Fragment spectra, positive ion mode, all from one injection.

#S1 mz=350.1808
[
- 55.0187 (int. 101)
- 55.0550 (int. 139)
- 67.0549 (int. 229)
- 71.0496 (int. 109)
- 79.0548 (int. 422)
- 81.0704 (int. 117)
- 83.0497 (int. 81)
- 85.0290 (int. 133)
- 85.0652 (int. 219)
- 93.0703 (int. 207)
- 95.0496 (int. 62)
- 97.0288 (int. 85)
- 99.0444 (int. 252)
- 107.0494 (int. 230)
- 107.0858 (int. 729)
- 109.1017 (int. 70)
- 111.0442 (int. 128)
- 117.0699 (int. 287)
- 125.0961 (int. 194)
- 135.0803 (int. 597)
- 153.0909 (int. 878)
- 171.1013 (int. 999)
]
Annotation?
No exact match. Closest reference: Deoxyloganic acid (Not validated), CC1CCC2C(C(=O)O)=COC(OC3OC(CO)C(O)C(O)C3O)C12 ([M+NH4]+ 378.1759), shifted by -27.9949 (-CO). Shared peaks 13, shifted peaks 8. Ion C15H28NO8+, neutral C15H24O8. The link is tentative. Collision energy 27.5.

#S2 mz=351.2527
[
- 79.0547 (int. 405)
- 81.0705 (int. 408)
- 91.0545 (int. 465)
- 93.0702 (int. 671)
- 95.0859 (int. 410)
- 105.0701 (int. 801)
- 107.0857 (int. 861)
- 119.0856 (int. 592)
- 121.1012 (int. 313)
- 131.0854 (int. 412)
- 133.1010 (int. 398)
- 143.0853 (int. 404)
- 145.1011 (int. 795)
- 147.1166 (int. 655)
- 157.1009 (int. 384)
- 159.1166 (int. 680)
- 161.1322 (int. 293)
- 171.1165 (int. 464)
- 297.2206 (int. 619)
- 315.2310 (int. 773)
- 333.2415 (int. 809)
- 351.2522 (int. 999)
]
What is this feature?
Fragments: 145.1011 C11H13+, 107.0857 C8H11+, 105.0701 C8H9+. Ion C21H35O4+, likely [M+H]+ of C21H34O4; structure open. Class: Steroids and steroid derivatives. Collision energy 27.5.
Ranked candidates for C21H34O4 [M+H]+: Tetrahydrocorticosterone, CC12CC(O)C3C(CCC4CC(O)CCC43C)C1CCC2C(=O)CO: 0.41; 3alpha,11beta,17alpha-Trihydroxy-5beta-pregnan-20-one, CC(=O)C1(O)CCC2C3CCC4CC(O)CCC4(C)C3C(O)CC21C: 0.16; CC(=O)C1CCC2C3CCC4CC(O)CC(O)C4(C)C3C(O)CC12C: 0.05; CC(=O)C1CCC2C3CC(O)C4CC(O)CCC4(C)C3C(O)CC12C: 0.05; CC(=O)C1CCC2C3CCC4(O)CC(O)CCC4(C)C3C(O)CC12C: 0.03; other: 0.30

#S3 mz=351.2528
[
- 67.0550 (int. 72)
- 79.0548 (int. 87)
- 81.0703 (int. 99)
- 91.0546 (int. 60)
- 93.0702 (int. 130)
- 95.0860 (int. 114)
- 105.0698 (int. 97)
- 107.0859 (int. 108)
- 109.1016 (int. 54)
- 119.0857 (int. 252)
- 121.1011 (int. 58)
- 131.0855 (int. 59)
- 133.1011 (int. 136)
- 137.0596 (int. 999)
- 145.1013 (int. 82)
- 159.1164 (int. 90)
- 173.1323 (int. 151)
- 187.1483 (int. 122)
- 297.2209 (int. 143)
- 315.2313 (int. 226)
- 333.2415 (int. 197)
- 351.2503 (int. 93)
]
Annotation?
Peaks explained: 333.2415 C21H33O3+, 315.2313 C21H31O2+, 297.2209 C21H29O+, 173.1323 C13H17+, 137.0596 C8H9O2+, 119.0857 C9H11+. The ion is C21H35O4+. Collision energy 27.5.

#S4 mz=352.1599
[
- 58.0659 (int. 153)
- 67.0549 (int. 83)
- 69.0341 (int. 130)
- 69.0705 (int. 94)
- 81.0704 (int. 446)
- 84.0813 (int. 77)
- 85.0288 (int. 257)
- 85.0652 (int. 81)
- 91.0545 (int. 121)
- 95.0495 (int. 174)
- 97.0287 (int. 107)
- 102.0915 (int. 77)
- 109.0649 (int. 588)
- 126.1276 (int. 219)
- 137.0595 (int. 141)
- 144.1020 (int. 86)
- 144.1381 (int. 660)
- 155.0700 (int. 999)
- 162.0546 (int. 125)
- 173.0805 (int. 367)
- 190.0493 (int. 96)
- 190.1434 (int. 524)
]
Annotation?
Fragment formulas: 190.1434 C9H20NO3+, 173.0805 C8H13O4+, 155.0700 C8H11O3+, 109.0649 C7H9O+, 85.0288 C4H5O2+, 81.0704 C6H9+. The ion is C14H26NO9+. Collision energy 27.5.

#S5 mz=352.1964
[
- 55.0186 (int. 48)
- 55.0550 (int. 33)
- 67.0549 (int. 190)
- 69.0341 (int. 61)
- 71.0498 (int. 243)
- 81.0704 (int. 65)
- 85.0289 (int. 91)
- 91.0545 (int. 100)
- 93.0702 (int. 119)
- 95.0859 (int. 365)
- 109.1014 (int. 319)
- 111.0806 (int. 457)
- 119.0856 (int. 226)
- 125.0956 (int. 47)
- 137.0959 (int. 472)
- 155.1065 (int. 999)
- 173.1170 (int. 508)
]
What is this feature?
Main product ions: 173.1170 C9H17O3+, 155.1065 C9H15O2+. Ion C15H30NO8+, likely [M+NH4]+ of C15H26O8; structure open. Class: Fatty Acyls. Collision energy 27.5.

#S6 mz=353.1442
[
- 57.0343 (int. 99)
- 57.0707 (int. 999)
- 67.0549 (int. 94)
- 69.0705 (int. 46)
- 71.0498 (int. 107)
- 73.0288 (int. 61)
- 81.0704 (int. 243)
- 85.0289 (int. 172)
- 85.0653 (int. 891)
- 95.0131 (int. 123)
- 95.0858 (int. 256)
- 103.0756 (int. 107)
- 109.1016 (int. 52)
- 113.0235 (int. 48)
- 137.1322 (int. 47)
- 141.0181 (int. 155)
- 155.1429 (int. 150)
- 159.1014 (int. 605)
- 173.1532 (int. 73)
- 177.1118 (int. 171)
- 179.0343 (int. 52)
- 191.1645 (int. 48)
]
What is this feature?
Assigned ions: 159.1014 C8H15O3+, 85.0653 C5H9O+, 57.0707 C4H9+. Ion C14H25O10+, likely [M+H]+ of C14H24O10; structure open. Collision energy 27.5.

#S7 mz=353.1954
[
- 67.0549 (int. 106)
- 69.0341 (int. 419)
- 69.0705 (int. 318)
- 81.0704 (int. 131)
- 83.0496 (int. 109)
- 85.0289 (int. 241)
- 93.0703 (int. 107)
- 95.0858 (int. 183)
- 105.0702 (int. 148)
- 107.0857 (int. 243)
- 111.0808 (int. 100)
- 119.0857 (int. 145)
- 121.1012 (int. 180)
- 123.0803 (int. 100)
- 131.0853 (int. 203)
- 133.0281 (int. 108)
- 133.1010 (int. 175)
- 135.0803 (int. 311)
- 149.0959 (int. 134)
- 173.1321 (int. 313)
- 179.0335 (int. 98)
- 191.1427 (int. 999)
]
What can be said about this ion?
Assigned ions: 191.1427 C13H19O+, 69.0341 C4H5O+. The ion is C19H29O6+. Collision energy 27.5.

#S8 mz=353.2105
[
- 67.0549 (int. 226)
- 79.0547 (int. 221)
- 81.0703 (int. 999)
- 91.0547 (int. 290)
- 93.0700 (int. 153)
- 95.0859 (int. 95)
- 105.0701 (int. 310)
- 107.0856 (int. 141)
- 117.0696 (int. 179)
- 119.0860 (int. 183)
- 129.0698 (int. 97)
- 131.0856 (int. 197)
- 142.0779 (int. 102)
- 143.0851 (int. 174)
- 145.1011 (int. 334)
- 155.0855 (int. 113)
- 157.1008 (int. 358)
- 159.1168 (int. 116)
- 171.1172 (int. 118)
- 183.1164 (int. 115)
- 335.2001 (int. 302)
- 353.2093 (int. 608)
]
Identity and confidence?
Fragments: 157.1008 C12H13+, 145.1011 C11H13+, 105.0701 C8H9+, 81.0703 C6H9+. The ion is C23H29O3+. Class: Steroids and steroid derivatives. Collision energy 27.5.

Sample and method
Source given for the study: Crataegus pinnatifida
Mass spectrometer: Q Exactive
Data set: Reference metabolome of Crataegus pinnatifida, several tissues, redundant spectra removed
